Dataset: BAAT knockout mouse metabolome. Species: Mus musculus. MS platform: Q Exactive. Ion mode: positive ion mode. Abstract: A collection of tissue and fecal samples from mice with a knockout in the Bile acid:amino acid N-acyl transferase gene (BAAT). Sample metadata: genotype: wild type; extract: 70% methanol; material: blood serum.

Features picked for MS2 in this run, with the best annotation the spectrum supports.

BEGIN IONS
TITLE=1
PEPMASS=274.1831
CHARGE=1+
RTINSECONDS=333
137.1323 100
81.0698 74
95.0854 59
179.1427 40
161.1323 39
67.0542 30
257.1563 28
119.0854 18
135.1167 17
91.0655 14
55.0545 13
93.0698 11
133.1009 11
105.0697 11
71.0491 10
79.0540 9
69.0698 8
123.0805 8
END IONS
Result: The ion is C14H28NO2S+.

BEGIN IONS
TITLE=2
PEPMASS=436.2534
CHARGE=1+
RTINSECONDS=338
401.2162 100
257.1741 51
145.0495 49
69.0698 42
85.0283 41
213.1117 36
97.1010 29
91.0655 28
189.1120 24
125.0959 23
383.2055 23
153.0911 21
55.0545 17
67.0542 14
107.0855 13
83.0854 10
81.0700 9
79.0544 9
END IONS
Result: C20H38NO9+; most likely C20H34O9 as [M+NH4]+. No structure assigned.

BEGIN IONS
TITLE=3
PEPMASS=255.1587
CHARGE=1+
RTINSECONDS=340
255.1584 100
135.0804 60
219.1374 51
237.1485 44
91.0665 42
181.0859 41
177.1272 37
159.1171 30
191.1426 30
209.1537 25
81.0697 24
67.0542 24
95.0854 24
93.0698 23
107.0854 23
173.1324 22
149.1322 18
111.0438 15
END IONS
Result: Fragments: 237.1485 C14H21O3+, 219.1374 C14H19O2+, 181.0859 C10H13O3+, 135.0804 C9H11O+. The ion is C14H23O4+.

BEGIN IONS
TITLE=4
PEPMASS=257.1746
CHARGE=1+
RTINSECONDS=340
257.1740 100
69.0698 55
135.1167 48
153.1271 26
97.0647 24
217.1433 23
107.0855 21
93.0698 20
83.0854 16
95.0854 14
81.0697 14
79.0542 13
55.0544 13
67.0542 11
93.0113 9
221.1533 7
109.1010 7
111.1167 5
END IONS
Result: Level 3: related to the [M+H-H2O]+ ion of 12-Hydroxy lauric acid, O=C(O)CCCCCCCCCCCO, with +C2H2O2 (+58.0055 Da). Ion formula C14H25O4+. The link is tentative. Co-elutes with 2, which gives this ion as a fragment: possibly formed in the source.

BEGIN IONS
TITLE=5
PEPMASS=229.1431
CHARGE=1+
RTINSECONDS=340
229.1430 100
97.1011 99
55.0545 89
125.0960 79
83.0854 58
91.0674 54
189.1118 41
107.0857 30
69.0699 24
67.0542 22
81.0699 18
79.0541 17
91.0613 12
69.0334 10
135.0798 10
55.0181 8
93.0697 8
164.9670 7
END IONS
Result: The ion is C12H21O4+. Possibly formed in the source.

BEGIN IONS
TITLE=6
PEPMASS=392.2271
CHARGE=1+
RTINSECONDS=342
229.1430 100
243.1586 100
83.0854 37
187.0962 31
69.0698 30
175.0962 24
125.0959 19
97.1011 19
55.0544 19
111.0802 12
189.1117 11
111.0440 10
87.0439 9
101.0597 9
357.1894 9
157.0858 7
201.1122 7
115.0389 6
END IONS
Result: Main product ions: 243.1586 C13H23O4+, 229.1430 C12H21O4+. C18H34NO8+; most likely C18H30O8 as [M+NH4]+. No structure assigned.
Candidates for C18H30O8 [M+NH4]+, with the chance of each: 6-[6-(5-carboxypentanoyloxy)hexoxy]-6-oxohexanoic acid, O=C(O)CCCCC(=O)OCCCCCCOC(=O)CCCCC(=O)O 0.16 | O=C(O)CCCCCCCC(=O)OCCCOC(=O)CCCCC(=O)O (in silico) 0.11 | not listed 0.73

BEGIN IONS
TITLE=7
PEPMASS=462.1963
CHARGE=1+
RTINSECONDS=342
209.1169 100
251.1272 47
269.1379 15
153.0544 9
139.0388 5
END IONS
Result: C20H32NO11+; most likely C20H28O11 as [M+NH4]+. No structure assigned.

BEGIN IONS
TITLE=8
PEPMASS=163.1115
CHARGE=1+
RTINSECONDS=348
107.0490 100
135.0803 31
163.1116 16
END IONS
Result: The ion is C11H15O+.
